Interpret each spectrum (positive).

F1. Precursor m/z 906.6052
629.551(100.00) [C41H73O4+] 184.074(26.61) 630.554(26.56) 95.086(16.16) [C7H11+] 93.071(14.73) [C7H9+]
81.071(14.14) [C6H9+] 67.055(12.20) [C5H7+] 71.086(10.01) [C5H11+] 79.055(8.61) [C6H7+] 109.102(8.42) [C8H13+]
107.086(7.10) [C8H11+] 85.102(6.98) [C6H13+] 69.071(6.23) [C5H9+] 121.102(6.02) [C9H13+] 83.086(5.83) [C6H11+]
97.102(5.73) [C7H13+] 86.097(5.42) 69.951(4.40) 91.055(3.90) 105.071(3.14)
163.149(3.09) 341.306(3.01) 125.000(3.01)
Call: [M+NH4]+ of PI 38:3, C47H85O13P (rule-based lipid annotation). It comes off at 747 s.

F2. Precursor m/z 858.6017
184.074(100.00) 86.097(18.13) [C5H12N+] 125.000(10.44) [C2H6O4P+] 185.077(4.67) 858.604(4.45) [C50H85NO8P+ precursor]
60.082(3.97)
Call: [M+H]+ of PC 42:8, C50H84NO8P (rule-based lipid annotation). It comes off at 739 s.

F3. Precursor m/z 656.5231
337.274(100.00) [C21H37O3+] 81.071(73.00) [C6H9+] 95.086(59.86) [C7H11+] 67.055(54.74) [C5H7+] 93.071(45.26) [C7H9+]
91.055(38.55) [C7H7+] 119.086(34.67) [C9H11+] 79.055(30.86) [C6H7+] 105.070(29.88) [C8H9+] 131.087(25.24) [C10H11+]
69.071(24.78) [C5H9+] 109.102(23.41) [C8H13+] 133.102(23.13) [C10H13+] 121.101(22.88) [C9H13+] 107.086(22.73) [C8H11+]
335.257(21.56) 91.932(21.30) 57.071(19.64) [C4H9+] 621.484(19.64) 83.086(19.12) [C6H11+]
359.258(18.36) [C23H35O3+] 73.029(17.38) [C3H5O2+] 285.222(17.11) [C20H29O+] 338.278(16.72) 71.086(16.58) [C5H11+]
201.165(16.52) [C15H21+] 117.070(16.15) [C9H9+] 267.212(15.44) [C20H27+] 145.102(15.37) [C11H13+] 173.133(14.18) [C13H17+]
135.117(12.87) [C10H15+] 161.133(12.52) [C12H17+] 97.102(11.10) [C7H13+] 123.118(10.93) [C9H15+] 147.117(10.55) [C11H15+]
171.118(6.54) [C13H15+]
Call: Ion C41H70NO5+, likely [M+NH4]+ of C41H66O5; structure open. Class: Glycerolipids. It comes off at 756 s.

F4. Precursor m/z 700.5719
264.269(100.00) [C18H34N+] 184.074(31.01) 520.510(15.84) [C34H66NO2+] 682.563(14.84) [C40H76NO7+] 265.272(10.10)
252.269(9.99) [C17H34N+] 282.280(9.06) [C18H36NO+] 502.499(6.41) [C34H64NO+] 683.567(6.02) 82.066(5.81) [C5H8N+]
86.097(5.15) 521.516(4.81) 91.929(3.64) 95.086(3.63) 81.071(3.15)
73.029(3.02)
Call: [M+H]+ of HexCer 18:1;O2/16:0, C40H77NO8 (rule-based lipid annotation). It comes off at 746 s.

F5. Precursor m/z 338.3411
338.341(100.00) [C22H44NO+ precursor] 69.071(54.05) [C5H9+] 83.086(43.26) [C6H11+] 97.102(35.25) [C7H13+] 95.086(34.01) [C7H11+]
81.071(32.84) [C6H9+] 321.316(30.98) [C22H41O+] 71.086(16.53) [C5H11+] 111.118(14.78) [C8H15+] 57.071(14.07) [C4H9+]
109.102(12.07) [C8H13+] 93.071(10.67) [C7H9+] 135.117(10.50) [C10H15+] 55.055(10.24) [C4H7+] 91.933(9.55)
103.076(9.55) 107.086(9.26) [C8H11+] 100.113(8.75) 59.061(7.90) 114.091(7.89)
97.066(7.57) 208.976(7.42) 111.081(7.20) [C7H11O+] 60.082(6.28)
Call: Level 3: C22H43NO | [M+H]+ | FA 22:1 amide or isomer. Belongs to fatty acid amide. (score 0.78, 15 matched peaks). It comes off at 753 s.

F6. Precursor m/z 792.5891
184.074(100.00) 86.097(17.63) [C5H12N+] 125.000(10.20) [C2H6O4P+] 792.592(8.54) [C46H83NO7P+ precursor] 60.082(3.87)
185.077(3.06)
Call: Lipid: PC O-38:6 (C46H82NO7P, [M+H]+). Only the total of carbons and double bonds is known. It comes off at 756 s.

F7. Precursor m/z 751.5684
751.573(100.00) [C41H81N2NaO6P+ precursor] 86.097(65.87) [C5H12N+] 568.507(65.19) 184.074(56.69) 146.982(43.09)
692.497(40.75) 91.931(38.82) 88.113(21.40) [C5H14N+] 569.509(17.65) 104.108(15.89) [C5H14NO+]
436.395(5.50) 95.086(4.99) [C7H11+] 81.071(4.55) [C6H9+] 588.372(4.54) 528.520(4.40) [C36H66NO+]
71.074(4.37) 157.122(3.99) [C9H17O2+] 93.086(3.74) 65.925(3.67) 79.113(3.65)
63.995(3.43)
Call: Ion C41H81N2NaO6P+, likely [M+Na]+ of C41H81N2O6P; structure open. Class: Sphingolipids. It comes off at 739 s.

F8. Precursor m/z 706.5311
184.074(100.00) 185.077(22.49) 86.097(20.12) [C5H12N+] 186.078(12.99) 125.000(12.38) [C2H6O4P+]
87.100(4.08) 60.082(3.67) 706.538(3.57) [C38H77NO8P+ precursor]
Call: Ion C38H77NO8P+, likely [M+H]+ of C38H76NO8P; structure open. Class: Glycerophospholipids. It comes off at 745 s.

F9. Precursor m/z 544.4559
355.285(100.00) [C21H39O4+] 383.316(50.29) [C23H43O4+] 57.071(34.38) [C4H9+] 71.086(32.25) [C5H11+] 155.143(28.37) [C10H19O+]
95.086(23.82) [C7H11+] 127.112(22.31) [C8H15O+] 81.071(20.58) [C6H9+] 85.102(18.70) [C6H13+] 356.288(15.59)
67.055(9.45) [C5H7+] 384.320(7.49) 109.102(7.15) [C8H13+] 137.133(6.14) [C10H17+]
Call: Ion C31H62NO6+, likely [M+NH4]+ of C31H58O6; structure open. Class: Glycerolipids. It comes off at 738 s.

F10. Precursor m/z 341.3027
341.306(100.00) [C21H41O3+ precursor] 57.071(26.90) [C4H9+] 71.086(26.71) [C5H11+] 85.102(20.90) [C6H13+] 301.141(16.44)
95.086(14.51) [C7H11+] 81.071(10.94) [C6H9+] 91.931(10.32) 109.102(9.33) [C8H13+] 97.102(7.79) [C7H13+]
83.087(7.48) [C6H11+] 69.071(7.04) [C5H9+] 57.034(6.62) [C3H5O+] 67.055(5.69) [C5H7+] 55.055(4.17) [C4H7+]
123.117(2.12) [C9H15+] 111.117(1.91) [C8H15+] 107.085(1.71) [C8H11+] 103.076(1.57) [C5H11O2+] 283.263(1.41) [C18H35O2+]
89.060(1.41) 285.277(1.18) 280.241(1.16) 299.260(1.14) [C18H35O3+] 224.185(1.14)
137.133(1.08) [C10H17+] 79.055(1.07) 155.982(1.04) 124.930(0.97)
Call: [M+H-H2O]+ of MG 18:0, C21H42O4. It comes off at 753 s.

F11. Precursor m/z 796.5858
184.074(100.00) 86.097(19.95) [C5H12N+] 125.000(10.42) [C2H6O4P+] 796.591(7.60) [C45H83NO8P+ precursor] 60.082(4.01) [C3H10N+]
185.077(3.10)
Call: Ion formula C45H83NO8P+; adduct and structure open. Class: Glycerophospholipids. It comes off at 752 s.

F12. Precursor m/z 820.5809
184.074(100.00) 86.097(19.63) [C5H12N+] 125.000(10.29) [C2H6O4P+] 820.588(7.15) [C47H83NO8P+ precursor] 185.077(6.04)
60.082(3.85)
Call: Ion formula C47H83NO8P+; adduct and structure open. Class: Glycerophospholipids. It comes off at 749 s.

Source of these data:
Organism or sample type: Homo sapiens
Instrument: Q-Exactive
Preparation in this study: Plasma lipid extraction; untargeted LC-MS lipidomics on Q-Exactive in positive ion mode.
Material: plasma
Method: positive mode LC-MS, Q-Exactive
Clinical group: normal control
Title: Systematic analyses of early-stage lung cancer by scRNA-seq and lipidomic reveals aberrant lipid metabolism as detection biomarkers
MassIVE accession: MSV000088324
